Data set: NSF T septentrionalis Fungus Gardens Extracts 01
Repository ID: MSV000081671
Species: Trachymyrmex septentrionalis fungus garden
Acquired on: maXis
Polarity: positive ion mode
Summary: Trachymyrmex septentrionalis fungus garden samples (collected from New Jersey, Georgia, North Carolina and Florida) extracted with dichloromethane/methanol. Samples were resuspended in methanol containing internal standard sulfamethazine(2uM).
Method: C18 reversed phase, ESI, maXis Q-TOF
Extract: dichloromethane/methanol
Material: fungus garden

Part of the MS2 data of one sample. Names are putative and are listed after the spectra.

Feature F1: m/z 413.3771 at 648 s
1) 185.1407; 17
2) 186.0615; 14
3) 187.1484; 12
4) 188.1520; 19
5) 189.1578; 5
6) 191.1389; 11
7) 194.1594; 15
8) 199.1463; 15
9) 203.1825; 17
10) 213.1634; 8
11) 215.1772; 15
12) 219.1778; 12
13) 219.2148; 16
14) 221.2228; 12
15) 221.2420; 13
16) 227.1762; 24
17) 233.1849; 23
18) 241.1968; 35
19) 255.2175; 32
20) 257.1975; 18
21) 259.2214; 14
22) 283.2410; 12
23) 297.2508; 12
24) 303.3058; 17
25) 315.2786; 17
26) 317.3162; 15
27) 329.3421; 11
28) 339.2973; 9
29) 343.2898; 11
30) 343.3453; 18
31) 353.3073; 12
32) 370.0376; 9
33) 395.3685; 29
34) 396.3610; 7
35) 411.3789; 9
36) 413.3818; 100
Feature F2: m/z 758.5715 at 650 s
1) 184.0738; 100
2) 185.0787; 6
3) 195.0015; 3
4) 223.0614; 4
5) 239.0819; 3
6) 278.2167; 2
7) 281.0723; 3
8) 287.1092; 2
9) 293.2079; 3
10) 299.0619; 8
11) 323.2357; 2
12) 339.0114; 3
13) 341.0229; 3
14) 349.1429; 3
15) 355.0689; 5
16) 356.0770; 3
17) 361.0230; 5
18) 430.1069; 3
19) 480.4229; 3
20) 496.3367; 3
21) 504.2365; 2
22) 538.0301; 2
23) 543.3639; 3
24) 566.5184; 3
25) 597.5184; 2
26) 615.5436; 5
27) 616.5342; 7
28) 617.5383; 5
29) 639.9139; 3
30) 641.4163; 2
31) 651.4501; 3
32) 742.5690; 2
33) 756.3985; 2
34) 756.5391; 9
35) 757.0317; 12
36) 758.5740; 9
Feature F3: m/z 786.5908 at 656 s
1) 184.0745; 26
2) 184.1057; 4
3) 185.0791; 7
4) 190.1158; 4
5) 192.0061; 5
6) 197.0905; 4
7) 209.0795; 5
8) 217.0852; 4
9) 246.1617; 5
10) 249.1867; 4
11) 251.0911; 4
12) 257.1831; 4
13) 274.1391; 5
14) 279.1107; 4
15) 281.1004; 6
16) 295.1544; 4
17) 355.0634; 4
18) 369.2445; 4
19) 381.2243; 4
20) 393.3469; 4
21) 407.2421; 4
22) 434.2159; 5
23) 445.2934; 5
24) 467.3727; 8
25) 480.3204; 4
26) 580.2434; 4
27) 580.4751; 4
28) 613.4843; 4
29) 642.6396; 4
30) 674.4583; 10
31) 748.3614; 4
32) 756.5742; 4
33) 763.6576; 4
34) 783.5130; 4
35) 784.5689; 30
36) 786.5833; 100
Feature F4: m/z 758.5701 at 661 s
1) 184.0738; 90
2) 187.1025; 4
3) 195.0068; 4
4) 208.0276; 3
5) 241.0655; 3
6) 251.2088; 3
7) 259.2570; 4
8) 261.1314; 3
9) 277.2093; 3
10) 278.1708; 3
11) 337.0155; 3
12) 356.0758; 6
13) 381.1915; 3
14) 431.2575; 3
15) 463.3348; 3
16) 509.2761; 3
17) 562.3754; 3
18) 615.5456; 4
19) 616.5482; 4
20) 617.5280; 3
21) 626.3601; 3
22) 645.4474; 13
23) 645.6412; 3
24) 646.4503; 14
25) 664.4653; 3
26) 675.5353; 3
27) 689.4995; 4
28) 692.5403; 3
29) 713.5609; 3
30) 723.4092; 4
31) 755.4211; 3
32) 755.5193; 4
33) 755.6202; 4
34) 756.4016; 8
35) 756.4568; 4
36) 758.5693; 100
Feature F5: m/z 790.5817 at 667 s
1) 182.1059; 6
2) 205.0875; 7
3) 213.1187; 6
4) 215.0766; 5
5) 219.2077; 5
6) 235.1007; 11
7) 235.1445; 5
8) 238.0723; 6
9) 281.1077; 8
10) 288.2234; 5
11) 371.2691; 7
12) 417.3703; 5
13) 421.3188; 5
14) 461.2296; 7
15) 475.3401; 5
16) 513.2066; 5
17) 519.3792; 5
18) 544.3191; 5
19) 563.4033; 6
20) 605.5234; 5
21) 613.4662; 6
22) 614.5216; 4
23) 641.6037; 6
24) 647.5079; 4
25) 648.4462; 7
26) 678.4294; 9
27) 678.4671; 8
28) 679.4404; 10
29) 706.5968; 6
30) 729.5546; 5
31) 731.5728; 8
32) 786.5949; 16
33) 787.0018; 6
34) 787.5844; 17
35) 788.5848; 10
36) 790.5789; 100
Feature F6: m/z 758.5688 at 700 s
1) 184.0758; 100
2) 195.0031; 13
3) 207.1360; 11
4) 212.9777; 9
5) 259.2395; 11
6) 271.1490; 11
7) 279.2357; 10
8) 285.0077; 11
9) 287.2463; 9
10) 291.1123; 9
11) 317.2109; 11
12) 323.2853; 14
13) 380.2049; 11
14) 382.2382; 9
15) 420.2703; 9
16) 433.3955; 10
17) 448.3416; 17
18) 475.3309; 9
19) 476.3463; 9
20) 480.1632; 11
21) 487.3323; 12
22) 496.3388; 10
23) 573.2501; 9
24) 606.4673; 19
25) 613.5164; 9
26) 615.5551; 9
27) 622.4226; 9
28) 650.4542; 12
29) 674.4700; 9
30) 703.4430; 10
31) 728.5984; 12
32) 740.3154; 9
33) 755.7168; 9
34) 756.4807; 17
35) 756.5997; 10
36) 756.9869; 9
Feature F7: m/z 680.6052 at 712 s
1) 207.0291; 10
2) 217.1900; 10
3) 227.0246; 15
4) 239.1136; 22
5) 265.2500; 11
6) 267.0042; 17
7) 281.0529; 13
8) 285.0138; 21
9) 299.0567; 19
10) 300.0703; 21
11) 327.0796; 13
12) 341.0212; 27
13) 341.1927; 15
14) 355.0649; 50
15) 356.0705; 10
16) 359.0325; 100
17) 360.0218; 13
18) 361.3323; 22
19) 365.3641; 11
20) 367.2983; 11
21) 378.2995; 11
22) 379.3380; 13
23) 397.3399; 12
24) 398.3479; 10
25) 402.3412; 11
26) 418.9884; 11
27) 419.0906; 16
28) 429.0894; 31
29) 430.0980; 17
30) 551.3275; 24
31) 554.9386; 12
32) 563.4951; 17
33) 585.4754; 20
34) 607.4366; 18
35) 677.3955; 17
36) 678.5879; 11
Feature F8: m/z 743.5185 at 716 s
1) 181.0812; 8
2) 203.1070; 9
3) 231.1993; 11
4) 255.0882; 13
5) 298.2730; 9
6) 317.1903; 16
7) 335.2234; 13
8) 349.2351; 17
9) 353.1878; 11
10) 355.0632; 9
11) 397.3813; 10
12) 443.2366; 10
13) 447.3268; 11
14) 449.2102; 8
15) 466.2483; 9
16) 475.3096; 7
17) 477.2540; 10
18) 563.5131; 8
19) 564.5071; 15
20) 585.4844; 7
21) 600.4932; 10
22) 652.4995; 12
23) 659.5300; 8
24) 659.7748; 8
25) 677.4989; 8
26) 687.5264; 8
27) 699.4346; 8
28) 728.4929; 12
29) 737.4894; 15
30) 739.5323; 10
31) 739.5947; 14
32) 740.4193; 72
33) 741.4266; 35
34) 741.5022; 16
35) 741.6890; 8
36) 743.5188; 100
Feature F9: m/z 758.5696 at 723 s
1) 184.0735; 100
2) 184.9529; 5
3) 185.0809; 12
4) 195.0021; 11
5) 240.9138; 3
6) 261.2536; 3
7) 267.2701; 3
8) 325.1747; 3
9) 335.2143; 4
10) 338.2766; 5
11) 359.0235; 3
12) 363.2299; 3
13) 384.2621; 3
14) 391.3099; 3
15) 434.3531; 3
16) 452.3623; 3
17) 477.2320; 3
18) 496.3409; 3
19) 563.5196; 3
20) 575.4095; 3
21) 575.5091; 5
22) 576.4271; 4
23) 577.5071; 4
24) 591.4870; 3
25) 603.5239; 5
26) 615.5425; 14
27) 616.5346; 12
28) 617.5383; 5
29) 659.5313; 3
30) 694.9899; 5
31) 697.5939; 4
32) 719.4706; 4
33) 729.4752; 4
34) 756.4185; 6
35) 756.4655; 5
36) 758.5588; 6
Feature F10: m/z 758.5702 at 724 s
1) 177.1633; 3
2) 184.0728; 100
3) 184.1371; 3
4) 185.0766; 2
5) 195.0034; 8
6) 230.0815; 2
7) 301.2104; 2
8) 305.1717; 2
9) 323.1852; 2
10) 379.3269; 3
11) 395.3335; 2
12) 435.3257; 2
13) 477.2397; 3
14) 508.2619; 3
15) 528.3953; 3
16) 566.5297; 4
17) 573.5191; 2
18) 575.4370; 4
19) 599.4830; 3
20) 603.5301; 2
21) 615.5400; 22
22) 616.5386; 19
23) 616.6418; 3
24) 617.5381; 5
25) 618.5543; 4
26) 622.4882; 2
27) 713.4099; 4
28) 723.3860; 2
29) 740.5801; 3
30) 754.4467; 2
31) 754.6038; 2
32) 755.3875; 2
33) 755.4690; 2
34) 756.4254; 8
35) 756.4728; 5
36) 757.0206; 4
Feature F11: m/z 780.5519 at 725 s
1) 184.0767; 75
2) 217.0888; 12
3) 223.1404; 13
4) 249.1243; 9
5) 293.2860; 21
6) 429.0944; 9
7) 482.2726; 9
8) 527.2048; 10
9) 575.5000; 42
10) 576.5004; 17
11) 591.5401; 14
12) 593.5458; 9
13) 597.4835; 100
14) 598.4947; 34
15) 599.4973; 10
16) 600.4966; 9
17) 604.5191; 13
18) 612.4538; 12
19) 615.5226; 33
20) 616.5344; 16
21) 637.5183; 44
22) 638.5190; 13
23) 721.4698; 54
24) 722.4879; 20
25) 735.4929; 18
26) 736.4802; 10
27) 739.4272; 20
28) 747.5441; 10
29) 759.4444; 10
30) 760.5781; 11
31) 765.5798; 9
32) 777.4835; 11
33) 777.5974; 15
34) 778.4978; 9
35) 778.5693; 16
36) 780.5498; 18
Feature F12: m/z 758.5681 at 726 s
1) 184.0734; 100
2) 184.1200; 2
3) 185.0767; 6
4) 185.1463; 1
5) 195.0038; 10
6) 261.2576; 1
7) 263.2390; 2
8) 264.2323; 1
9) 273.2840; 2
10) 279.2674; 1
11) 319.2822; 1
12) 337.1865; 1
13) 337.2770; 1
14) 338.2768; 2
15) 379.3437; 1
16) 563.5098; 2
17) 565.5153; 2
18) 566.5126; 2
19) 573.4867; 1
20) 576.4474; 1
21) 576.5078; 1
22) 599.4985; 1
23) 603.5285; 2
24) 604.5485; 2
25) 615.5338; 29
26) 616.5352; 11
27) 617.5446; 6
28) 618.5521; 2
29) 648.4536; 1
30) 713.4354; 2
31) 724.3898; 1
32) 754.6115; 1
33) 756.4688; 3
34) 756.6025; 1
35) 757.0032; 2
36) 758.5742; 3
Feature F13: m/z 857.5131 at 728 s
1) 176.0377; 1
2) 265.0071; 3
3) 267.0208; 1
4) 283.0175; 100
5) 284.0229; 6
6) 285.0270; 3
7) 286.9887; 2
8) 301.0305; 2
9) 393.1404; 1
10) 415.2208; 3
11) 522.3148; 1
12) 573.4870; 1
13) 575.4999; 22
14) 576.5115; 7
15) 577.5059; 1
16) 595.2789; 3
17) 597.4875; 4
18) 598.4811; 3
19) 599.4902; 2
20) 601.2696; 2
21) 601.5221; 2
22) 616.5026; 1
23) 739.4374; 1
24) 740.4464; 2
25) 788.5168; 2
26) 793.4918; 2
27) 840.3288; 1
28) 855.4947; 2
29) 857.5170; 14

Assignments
F1 (413.3771): Unknown.
F2 (758.5715): Lipid: PC 34:2 (C42H80NO8P, [M+H]+). Only the total of carbons and double bonds is known.
Fragment ions: 758.5740 precursor | 184.0738 C5H15NO4P+
F3 (786.5908): No annotation.
F4 (758.5701): Fragments are those of a phosphatidylcholine. Mass fits PC 34:2, C42H80NO8P, as [M+H]+. Only the total of carbons and double bonds is known.
Fragment ions: 758.5693 precursor | 645.4474 C35H66O8P+ | 615.5456 C37H76O4P+ | 184.0738 C5H15NO4P+
F5 (790.5817): No confident match or formula.
F6 (758.5688): C42H81NO8P+; most likely C42H80NO8P as [M+H]+. No structure assigned. Estimated probability 0.93.
Fragment ions: 613.5164 C40H69O4+ | 496.3388 C24H51NO7P+ | 448.3416 C27H46NO4+ | 382.2382 C24H32NO3+ | 317.2109 C20H29O3+ | 271.1490 C21H19+ | 184.0758 C12H10NO+
F7 (680.6052): No confident match or formula.
F8 (743.5185): No confident match or formula.
F9 (758.5696): phosphatidylcholine; PC 34:2; C42H80NO8P; [M+H]+. Sum composition; the individual chains are not resolved.
Fragment ions: 185.0809 C9H13O4+ | 184.0735 C5H15NO4P+
F10 (758.5702): Level 3: PC 34:2 | C42H80NO8P | [M+H]+. Only the total of carbons and double bonds is known.
Fragment ions: 566.5297 C39H68NO+ | 184.0728 C5H15NO4P+
F11 (780.5519): Lipid PC 34:2 (C42H80NO8P, [M+Na]+); chains and positions are not fixed. This ion alone may not settle the call.
Fragment ions: 780.5498 precursor | 735.4929 C40H73NaO8P+ (loss of C2H7N) | 722.4879 C39H72NaO8P+• | 593.5458 C36H74NaO4+ | 575.5000 C35H68NaO4+ | 217.0888 C16H11N+•
F12 (758.5681): Ion formula C42H81NO8P+; adduct and structure open.
Fragment ions: 758.5742 precursor | 615.5338 C40H71O4+ | 184.0734 C5H15NO4P+
F13 (857.5131): C43H79NaO13P+; most likely C43H79O13P as [M+Na]+. No structure assigned. Estimated probability 0.98.
Fragment ions: 857.5170 precursor | 575.4999 C35H68NaO4+ | 283.0175 C6H13NaO9P+
